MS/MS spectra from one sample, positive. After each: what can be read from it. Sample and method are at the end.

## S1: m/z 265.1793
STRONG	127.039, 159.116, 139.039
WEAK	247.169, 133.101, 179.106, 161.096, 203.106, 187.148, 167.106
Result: The ion is C16H25O3+. Estimated probability 1.00. Observed at 4.1 min.
Assigned peaks: m/z 127.039 C6H7O3+; m/z 133.101 C10H13+; m/z 139.039 C7H7O3+; m/z 159.116 C12H15+; m/z 161.096 C11H13O+; m/z 167.106 C10H15O2+ loss of C6H10O; m/z 179.106 C11H15O2+ loss of C5H10O; m/z 187.148 C14H19+ loss of C2H6O3; m/z 203.106 C13H15O2+ loss of C3H10O; m/z 247.169 C16H23O2+ loss of H2O

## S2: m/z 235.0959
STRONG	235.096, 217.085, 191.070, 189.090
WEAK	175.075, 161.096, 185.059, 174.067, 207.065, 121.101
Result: Ion C13H15O4+, likely [M+H]+ of C13H14O4; structure open. Estimated probability 0.82. Observed at 4.2 min.
Assigned peaks: m/z 161.096 C11H13O+ loss of C2H2O3; m/z 174.067 C11H10O2+•; m/z 175.075 C11H11O2+ loss of C2H4O2; m/z 185.059 C12H9O2+ loss of CH6O2; m/z 189.090 C12H13O2+ loss of CH2O2; m/z 191.070 C11H11O3+ loss of C2H4O; m/z 207.065 C11H11O4+ loss of C2H4; m/z 217.085 C13H13O3+ loss of H2O; m/z 235.096 precursor

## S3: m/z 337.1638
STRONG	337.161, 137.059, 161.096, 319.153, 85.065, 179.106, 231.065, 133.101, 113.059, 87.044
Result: No annotation. Observed at 4.0 min.

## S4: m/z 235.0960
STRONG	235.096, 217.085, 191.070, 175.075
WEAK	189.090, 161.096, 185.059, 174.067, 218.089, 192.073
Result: Ion C13H15O4+, likely [M+H]+ of C13H14O4; structure open. Estimated probability 0.83. Observed at 4.0 min.
Assigned peaks: m/z 161.096 C11H13O+ loss of C2H2O3; m/z 175.075 C11H11O2+ loss of C2H4O2; m/z 185.059 C12H9O2+ loss of CH6O2; m/z 189.090 C12H13O2+ loss of CH2O2; m/z 191.070 C11H11O3+ loss of C2H4O; m/z 217.085 C13H13O3+ loss of H2O; m/z 235.096 precursor

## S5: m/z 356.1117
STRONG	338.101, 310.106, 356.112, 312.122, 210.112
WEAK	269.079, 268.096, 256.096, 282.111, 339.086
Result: Ion C19H18NO6+, likely [M+H]+ of C19H17NO6; structure open. Estimated probability 0.85. Observed at 3.9 min.
Assigned peaks: m/z 256.096 C15H14NO3+; m/z 268.096 C16H14NO3+ loss of C3H4O3; m/z 269.079 C16H13O4+ loss of C3H5NO2; m/z 282.111 C17H16NO3+ loss of C2H2O3; m/z 310.106 C18H16NO4+ loss of CH2O2; m/z 312.122 C18H18NO4+ loss of CO2; m/z 338.101 C19H16NO5+ loss of H2O; m/z 339.086 C19H15O6+ loss of NH3; m/z 356.112 precursor
Ranked candidates for C19H17NO6 [M+H]+: Cc1cc(O)c2oc(=O)c(=N)c(O)c3c2c1C1=C(C3=O)C(C)(C)C(C)O1: 0.32; something else: 0.68

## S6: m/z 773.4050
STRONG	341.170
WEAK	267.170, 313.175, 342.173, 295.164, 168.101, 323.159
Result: No annotation. Observed at 4.2 min.

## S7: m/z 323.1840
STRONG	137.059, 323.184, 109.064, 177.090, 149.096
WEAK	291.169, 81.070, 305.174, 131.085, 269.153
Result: The ion is C18H27O5+. Estimated probability 0.99. Observed at 4.2 min.
Assigned peaks: m/z 81.070 C6H9+; m/z 109.064 C7H9O+; m/z 131.085 C10H11+; m/z 137.059 C8H9O2+; m/z 149.096 C10H13O+; m/z 177.090 C11H13O2+; m/z 269.153 C18H21O2+ loss of 3 H2O; m/z 305.174 C18H25O4+ loss of H2O; m/z 323.184 precursor

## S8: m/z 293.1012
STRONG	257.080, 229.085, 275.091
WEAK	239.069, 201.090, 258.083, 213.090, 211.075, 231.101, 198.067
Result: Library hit: Altenuene; C15H16O6; [M+H]+; c1c(OC)cc(O)c2c1C1=CC(O)C(O)CC1(C)OC2=O. Observed at 3.9 min.
Assigned peaks: m/z 201.090 C13H13O2+ loss of C2H4O4; m/z 211.075 C14H11O2+ loss of CH6O4; m/z 213.090 C14H13O2+ loss of CH4O4; m/z 229.085 C14H13O3+ loss of CH2O2 + H2O; m/z 231.101 C14H15O3+ loss of CH2O3; m/z 239.069 C15H11O3+ loss of 3 H2O; m/z 257.080 C15H13O4+ loss of 2 H2O; m/z 275.091 C15H15O5+ loss of H2O

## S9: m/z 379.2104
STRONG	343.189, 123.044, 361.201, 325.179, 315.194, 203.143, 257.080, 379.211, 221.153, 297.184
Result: The ion is C21H31O6+. Estimated probability 1.00. Observed at 3.7 min.
Assigned peaks: m/z 123.044 C7H7O2+; m/z 203.143 C14H19O+; m/z 221.153 C14H21O2+; m/z 297.184 C20H25O2+ loss of CH6O4; m/z 315.194 C20H27O3+ loss of CH2O2 + H2O; m/z 325.179 C21H25O3+ loss of 3 H2O; m/z 343.189 C21H27O4+ loss of 2 H2O; m/z 361.201 C21H29O5+ loss of H2O; m/z 379.211 precursor

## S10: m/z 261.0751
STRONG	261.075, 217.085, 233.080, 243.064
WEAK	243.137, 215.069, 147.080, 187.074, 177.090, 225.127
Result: The ion is C14H13O5+. Estimated probability 0.99. Observed at 4.0 min.
Assigned peaks: m/z 147.080 C10H11O+; m/z 177.090 C11H13O2+ loss of C3O3; m/z 187.074 C12H11O2+ loss of C2H2O3; m/z 215.069 C13H11O3+ loss of CH2O2; m/z 217.085 C13H13O3+ loss of CO2; m/z 233.080 C13H13O4+ loss of CO; m/z 243.064 C14H11O4+ loss of H2O; m/z 261.075 precursor

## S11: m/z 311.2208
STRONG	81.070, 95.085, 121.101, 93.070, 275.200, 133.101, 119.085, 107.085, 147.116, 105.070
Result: The ion is C18H31O4+. Estimated probability 1.00. Observed at 4.0 min.
Assigned peaks: m/z 81.070 C6H9+; m/z 93.070 C7H9+; m/z 95.085 C7H11+; m/z 105.070 C8H9+; m/z 107.085 C8H11+; m/z 119.085 C9H11+; m/z 133.101 C10H13+; m/z 147.116 C11H15+; m/z 275.200 C18H27O2+ loss of 2 H2O

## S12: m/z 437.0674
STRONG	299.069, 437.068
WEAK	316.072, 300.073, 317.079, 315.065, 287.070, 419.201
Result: No annotation. Observed at 3.7 min.

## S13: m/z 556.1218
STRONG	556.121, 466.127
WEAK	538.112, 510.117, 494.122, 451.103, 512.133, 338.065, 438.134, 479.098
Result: Ion C30H22NO10+, likely [M+H]+ of C30H21NO10; structure open. Estimated probability 0.97. Observed at 4.1 min.
Assigned peaks: m/z 338.065 C18H12NO6+; m/z 451.103 C27H17NO6+•; m/z 466.127 C28H20NO6+ loss of C2H2O4; m/z 479.098 C28H17NO7+•; m/z 494.122 C29H20NO7+ loss of CH2O3; m/z 510.117 C29H20NO8+ loss of CH2O2; m/z 512.133 C29H22NO8+ loss of CO2; m/z 538.112 C30H20NO9+ loss of H2O; m/z 556.121 precursor

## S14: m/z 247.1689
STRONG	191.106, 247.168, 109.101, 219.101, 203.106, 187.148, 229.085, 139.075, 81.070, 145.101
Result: The ion is C16H23O2+. Estimated probability 0.99. Observed at 4.0 min.
Assigned peaks: m/z 81.070 C6H9+; m/z 109.101 C8H13+; m/z 139.075 C8H11O2+; m/z 145.101 C11H13+; m/z 187.148 C14H19+ loss of C2H4O2; m/z 191.106 C12H15O2+ loss of C4H8; m/z 203.106 C13H15O2+ loss of C3H8; m/z 247.168 precursor

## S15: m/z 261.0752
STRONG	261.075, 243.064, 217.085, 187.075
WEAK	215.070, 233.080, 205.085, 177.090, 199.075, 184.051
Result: The ion is C14H13O5+. Estimated probability 1.00. Observed at 4.2 min.
Assigned peaks: m/z 177.090 C11H13O2+ loss of C3O3; m/z 187.075 C12H11O2+ loss of C2H2O3; m/z 199.075 C13H11O2+ loss of CH2O3; m/z 205.085 C12H13O3+ loss of C2O2; m/z 215.070 C13H11O3+ loss of CH2O2; m/z 217.085 C13H13O3+ loss of CO2; m/z 233.080 C13H13O4+ loss of CO; m/z 243.064 C14H11O4+ loss of H2O; m/z 261.075 precursor

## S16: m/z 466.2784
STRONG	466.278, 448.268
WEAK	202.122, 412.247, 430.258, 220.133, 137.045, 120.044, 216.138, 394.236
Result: The ion is C25H40NO7+. Estimated probability 0.92. Observed at 4.4 min.
Assigned peaks: m/z 120.044 C7H6NO+; m/z 202.122 C13H16NO+; m/z 216.138 C14H18NO+; m/z 220.133 C13H18NO2+; m/z 394.236 C25H32NO3+ loss of H8O4; m/z 412.247 C25H34NO4+ loss of 3 H2O; m/z 430.258 C25H36NO5+ loss of 2 H2O; m/z 448.268 C25H38NO6+ loss of H2O; m/z 466.278 precursor

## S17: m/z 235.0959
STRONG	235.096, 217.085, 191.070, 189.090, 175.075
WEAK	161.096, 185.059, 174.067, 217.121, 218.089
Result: Ion C13H15O4+, likely [M+H]+ of C13H14O4; structure open. Estimated probability 0.82. Observed at 4.4 min.
Assigned peaks: m/z 161.096 C11H13O+ loss of C2H2O3; m/z 174.067 C11H10O2+•; m/z 175.075 C11H11O2+ loss of C2H4O2; m/z 185.059 C12H9O2+ loss of CH6O2; m/z 189.090 C12H13O2+ loss of CH2O2; m/z 191.070 C11H11O3+ loss of C2H4O; m/z 217.085 C13H13O3+ loss of H2O; m/z 235.096 precursor

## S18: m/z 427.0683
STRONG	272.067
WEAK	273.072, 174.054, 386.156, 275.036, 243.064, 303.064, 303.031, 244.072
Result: Not annotated. Observed at 3.7 min.

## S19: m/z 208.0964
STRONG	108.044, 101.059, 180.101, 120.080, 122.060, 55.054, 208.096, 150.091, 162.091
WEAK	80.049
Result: The ion is C11H14NO3+. Estimated probability 0.99. Observed at 3.7 min.
Assigned peaks: m/z 55.054 C4H7+; m/z 80.049 C5H6N+; m/z 101.059 C5H9O2+; m/z 108.044 C6H6NO+; m/z 120.080 C8H10N+ loss of C3H4O3; m/z 122.060 C7H8NO+ loss of C4H6O2; m/z 150.091 C9H12NO+ loss of C2H2O2; m/z 162.091 C10H12NO+ loss of CH2O2; m/z 180.101 C10H14NO2+ loss of CO; m/z 208.096 precursor

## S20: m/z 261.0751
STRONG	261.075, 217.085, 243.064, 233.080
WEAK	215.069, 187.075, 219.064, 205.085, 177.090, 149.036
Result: The ion is C14H13O5+. Possibly formed in the source. Estimated probability 1.00. Observed at 3.8 min.
Assigned peaks: m/z 177.090 C11H13O2+ loss of C3O3; m/z 187.075 C12H11O2+ loss of C2H2O3; m/z 205.085 C12H13O3+ loss of C2O2; m/z 215.069 C13H11O3+ loss of CH2O2; m/z 217.085 C13H13O3+ loss of CO2; m/z 219.064 C12H11O4+ loss of C2H2O; m/z 233.080 C13H13O4+ loss of CO; m/z 243.064 C14H11O4+ loss of H2O; m/z 261.075 precursor

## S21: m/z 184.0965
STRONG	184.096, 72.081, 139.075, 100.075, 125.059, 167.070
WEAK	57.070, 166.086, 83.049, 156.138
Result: Ion C9H14NO3+, likely [M+H]+ of C9H13NO3; structure open. Estimated probability 0.86. Observed at 3.7 min.
Assigned peaks: m/z 57.070 C4H9+; m/z 72.081 C4H10N+; m/z 83.049 C5H7O+; m/z 100.075 C5H10NO+ loss of C4H4O2; m/z 125.059 C7H9O2+ loss of C2H5NO; m/z 139.075 C8H11O2+ loss of CH3NO; m/z 166.086 C9H12NO2+ loss of H2O; m/z 167.070 C9H11O3+ loss of NH3; m/z 184.096 precursor
Ranked candidates for C9H13NO3 [M+H]+: 3-Aipta, CC(=O)C1=C(O)C(C(C)C)NC1=O: 0.25; 5-ethyl-3-(1-hydroxyethylidene)piperidine-2,4-dione, CCC1CNC(=O)C(=C(C)O)C1=O: 0.09; something else: 0.66

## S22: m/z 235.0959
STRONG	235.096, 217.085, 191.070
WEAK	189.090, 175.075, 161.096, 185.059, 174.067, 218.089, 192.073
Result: The ion is C13H15O4+. Estimated probability 1.00. Observed at 3.8 min.
Assigned peaks: m/z 161.096 C11H13O+ loss of C2H2O3; m/z 174.067 C11H10O2+•; m/z 175.075 C11H11O2+ loss of C2H4O2; m/z 185.059 C12H9O2+ loss of CH6O2; m/z 189.090 C12H13O2+ loss of CH2O2; m/z 191.070 C11H11O3+ loss of C2H4O; m/z 217.085 C13H13O3+ loss of H2O; m/z 235.096 precursor

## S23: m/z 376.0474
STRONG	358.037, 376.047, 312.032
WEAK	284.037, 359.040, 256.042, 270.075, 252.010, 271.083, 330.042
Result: Ion C17H14NO7S+, likely [M+H]+ of C17H13NO7S; structure open. Estimated probability 0.81. Observed at 4.3 min.
Assigned peaks: m/z 256.042 C14H10NO2S+; m/z 270.075 C15H12NO4+; m/z 284.037 C15H10NO3S+ loss of C2H4O4; m/z 312.032 C16H10NO4S+ loss of CH2O2 + H2O; m/z 358.037 C17H12NO6S+ loss of H2O; m/z 376.047 precursor

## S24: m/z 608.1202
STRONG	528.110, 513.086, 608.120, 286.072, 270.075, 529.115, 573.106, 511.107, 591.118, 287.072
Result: No confident match or formula. Observed at 4.3 min.

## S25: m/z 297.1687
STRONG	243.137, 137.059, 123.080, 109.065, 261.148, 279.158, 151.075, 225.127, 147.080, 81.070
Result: The ion is C16H25O5+. Estimated probability 1.00. Observed at 3.8 min.
Assigned peaks: m/z 81.070 C6H9+; m/z 109.065 C7H9O+; m/z 123.080 C8H11O+; m/z 137.059 C8H9O2+; m/z 147.080 C10H11O+; m/z 151.075 C9H11O2+; m/z 225.127 C16H17O+ loss of H8O4; m/z 243.137 C16H19O2+ loss of 3 H2O; m/z 261.148 C16H21O3+ loss of 2 H2O; m/z 279.158 C16H23O4+ loss of H2O

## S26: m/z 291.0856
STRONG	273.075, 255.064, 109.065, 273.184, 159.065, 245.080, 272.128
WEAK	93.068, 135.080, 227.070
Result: The ion is C15H15O6+. Estimated probability 0.99. Observed at 3.8 min.
Assigned peaks: m/z 109.065 C7H9O+; m/z 135.080 C9H11O+; m/z 159.065 C7H11O4+; m/z 227.070 C14H11O3+ loss of CH2O2 + H2O; m/z 245.080 C14H13O4+ loss of CH2O2; m/z 255.064 C15H11O4+ loss of 2 H2O; m/z 273.075 C15H13O5+ loss of H2O

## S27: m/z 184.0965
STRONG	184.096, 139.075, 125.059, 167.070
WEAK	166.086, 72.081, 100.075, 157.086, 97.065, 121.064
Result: Ion C9H14NO3+, likely [M+H]+ of C9H13NO3; structure open. Estimated probability 0.90. Observed at 4.1 min.
Assigned peaks: m/z 72.081 C4H10N+; m/z 97.065 C6H9O+ loss of C3H5NO2; m/z 100.075 C5H10NO+ loss of C4H4O2; m/z 121.064 C8H9O+ loss of CH5NO2; m/z 125.059 C7H9O2+ loss of C2H5NO; m/z 139.075 C8H11O2+ loss of CH3NO; m/z 157.086 C8H13O3+ loss of HCN; m/z 166.086 C9H12NO2+ loss of H2O; m/z 167.070 C9H11O3+ loss of NH3; m/z 184.096 precursor
Ranked candidates for C9H13NO3 [M+H]+: 3-Aipta, CC(=O)C1=C(O)C(C(C)C)NC1=O: 0.15; something else: 0.85

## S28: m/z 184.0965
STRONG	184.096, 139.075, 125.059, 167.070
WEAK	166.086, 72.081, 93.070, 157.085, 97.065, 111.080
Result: Ion C9H14NO3+, likely [M+H]+ of C9H13NO3; structure open. Estimated probability 0.91. Observed at 4.3 min.
Assigned peaks: m/z 72.081 C4H10N+; m/z 93.070 C7H9+ loss of C2H5NO3; m/z 97.065 C6H9O+ loss of C3H5NO2; m/z 111.080 C7H11O+ loss of C2H3NO2; m/z 125.059 C7H9O2+ loss of C2H5NO; m/z 139.075 C8H11O2+ loss of CH3NO; m/z 157.085 C8H13O3+ loss of HCN; m/z 166.086 C9H12NO2+ loss of H2O; m/z 167.070 C9H11O3+ loss of NH3; m/z 184.096 precursor
Ranked candidates for C9H13NO3 [M+H]+: 3-Aipta, CC(=O)C1=C(O)C(C(C)C)NC1=O: 0.19; something else: 0.81

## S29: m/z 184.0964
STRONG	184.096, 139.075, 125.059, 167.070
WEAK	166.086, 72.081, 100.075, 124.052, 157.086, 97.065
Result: Ion C9H14NO3+, likely [M+H]+ of C9H13NO3; structure open. Estimated probability 0.90. Observed at 3.9 min.
Assigned peaks: m/z 72.081 C4H10N+; m/z 97.065 C6H9O+ loss of C3H5NO2; m/z 100.075 C5H10NO+ loss of C4H4O2; m/z 124.052 C7H8O2+•; m/z 125.059 C7H9O2+ loss of C2H5NO; m/z 139.075 C8H11O2+ loss of CH3NO; m/z 157.086 C8H13O3+ loss of HCN; m/z 166.086 C9H12NO2+ loss of H2O; m/z 167.070 C9H11O3+ loss of NH3; m/z 184.096 precursor
Ranked candidates for C9H13NO3 [M+H]+: 3-Aipta, CC(=O)C1=C(O)C(C(C)C)NC1=O: 0.15; something else: 0.85

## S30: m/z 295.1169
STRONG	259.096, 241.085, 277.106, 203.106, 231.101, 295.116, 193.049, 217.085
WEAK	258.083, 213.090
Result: Ion C15H19O6+, likely [M+H]+ of C15H18O6; structure open. Estimated probability 1.00. Observed at 3.8 min.
Assigned peaks: m/z 193.049 C10H9O4+; m/z 203.106 C13H15O2+ loss of C2H4O4; m/z 213.090 C14H13O2+ loss of CH6O4; m/z 217.085 C13H13O3+ loss of C2H6O3; m/z 231.101 C14H15O3+ loss of CH2O2 + H2O; m/z 241.085 C15H13O3+ loss of 3 H2O; m/z 259.096 C15H15O4+ loss of 2 H2O; m/z 277.106 C15H17O5+ loss of H2O; m/z 295.116 precursor
Ranked candidates for C15H18O6 [M+H]+: COc1cc(O)c2c(c1)C1CC(O)C(O)CC1(C)OC2=O: 0.29; Scytalol A, COc1cc(O)c2c(c1)C(O)C1CC(C)(O)OCC1C2=O: 0.03; something else: 0.68

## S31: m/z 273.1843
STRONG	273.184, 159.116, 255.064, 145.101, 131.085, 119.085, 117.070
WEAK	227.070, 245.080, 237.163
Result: The ion is C18H25O2+. Estimated probability 1.00. Observed at 4.3 min.
Assigned peaks: m/z 117.070 C9H9+; m/z 119.085 C9H11+; m/z 131.085 C10H11+; m/z 145.101 C11H13+; m/z 159.116 C12H15+; m/z 237.163 C18H21+ loss of 2 H2O; m/z 273.184 precursor

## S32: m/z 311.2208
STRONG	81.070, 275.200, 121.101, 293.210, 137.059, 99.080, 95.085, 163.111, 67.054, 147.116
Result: The ion is C18H31O4+. Class: Fatty Acyls. Estimated probability 1.00. Observed at 4.4 min.
Assigned peaks: m/z 67.054 C5H7+; m/z 81.070 C6H9+; m/z 95.085 C7H11+; m/z 99.080 C6H11O+; m/z 137.059 C8H9O2+; m/z 147.116 C11H15+; m/z 163.111 C11H15O+; m/z 275.200 C18H27O2+ loss of 2 H2O; m/z 293.210 C18H29O3+ loss of H2O

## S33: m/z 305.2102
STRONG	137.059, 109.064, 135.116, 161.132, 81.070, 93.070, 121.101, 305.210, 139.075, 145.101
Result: The ion is C19H29O3+. Estimated probability 1.00. Observed at 4.4 min.
Assigned peaks: m/z 81.070 C6H9+; m/z 93.070 C7H9+; m/z 109.064 C7H9O+; m/z 135.116 C10H15+; m/z 137.059 C8H9O2+; m/z 139.075 C8H11O2+; m/z 145.101 C11H13+; m/z 161.132 C12H17+; m/z 305.210 precursor

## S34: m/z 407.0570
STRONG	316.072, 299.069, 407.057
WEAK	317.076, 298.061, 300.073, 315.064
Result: No annotation. Observed at 3.9 min.

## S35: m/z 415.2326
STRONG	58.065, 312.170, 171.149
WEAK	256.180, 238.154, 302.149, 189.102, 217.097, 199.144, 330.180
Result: Level 3: C22H30N4O4 | [M+H]+ | Tentoxin or isomer | CC(C)CC1NC(=O)C(C)N(C)C(=O)CNC(=O)C(=Cc2ccccc2)N(C)C1=O. Observed at 4.3 min.
Assigned peaks: m/z 58.065 C3H8N+; m/z 171.149 C9H19N2O+; m/z 189.102 C11H13N2O+; m/z 199.144 C10H19N2O2+; m/z 217.097 C12H13N2O2+; m/z 238.154 C12H20N3O2+; m/z 256.180 C16H22N3+; m/z 302.149 C16H20N3O3+; m/z 312.170 C18H22N3O2+; m/z 330.180 C18H24N3O3+ loss of C4H7NO

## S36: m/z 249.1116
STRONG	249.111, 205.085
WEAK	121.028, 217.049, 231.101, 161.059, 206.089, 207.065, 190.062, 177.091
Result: The ion is C14H17O4+. Estimated probability 1.00. Observed at 3.7 min.
Assigned peaks: m/z 121.028 C7H5O2+; m/z 161.059 C10H9O2+ loss of C4H8O2; m/z 177.091 C11H13O2+ loss of C3H4O2; m/z 205.085 C12H13O3+ loss of C2H4O; m/z 207.065 C11H11O4+ loss of C3H6; m/z 231.101 C14H15O3+ loss of H2O; m/z 249.111 precursor

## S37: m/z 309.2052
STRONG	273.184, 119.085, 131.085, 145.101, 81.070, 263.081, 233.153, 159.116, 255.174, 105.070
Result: The ion is C18H29O4+. Estimated probability 0.97. Observed at 4.0 min.
Assigned peaks: m/z 81.070 C6H9+; m/z 105.070 C8H9+; m/z 119.085 C9H11+; m/z 131.085 C10H11+; m/z 145.101 C11H13+; m/z 159.116 C12H15+; m/z 233.153 C15H21O2+ loss of C3H8O2; m/z 255.174 C18H23O+ loss of 3 H2O; m/z 273.184 C18H25O2+ loss of 2 H2O

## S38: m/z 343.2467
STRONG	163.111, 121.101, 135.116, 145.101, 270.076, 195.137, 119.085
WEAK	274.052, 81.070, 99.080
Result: Ion C19H35O5+, likely [M+H]+ of C19H34O5; structure open. Estimated probability 0.92. Observed at 4.4 min.
Assigned peaks: m/z 81.070 C6H9+; m/z 99.080 C6H11O+; m/z 119.085 C9H11+; m/z 135.116 C10H15+; m/z 145.101 C11H13+; m/z 163.111 C11H15O+; m/z 195.137 C12H19O2+

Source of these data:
Organism: Alternaria
Mass spectrometer: Q Exactive
Extract: ethyl acetate
Material: fungal culture extract
Time: 3 weeks
Method: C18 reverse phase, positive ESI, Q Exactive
Title: Chemical and Genetic Fungal Diversity
Tags: LCMS, ALTERNARIA
Accession: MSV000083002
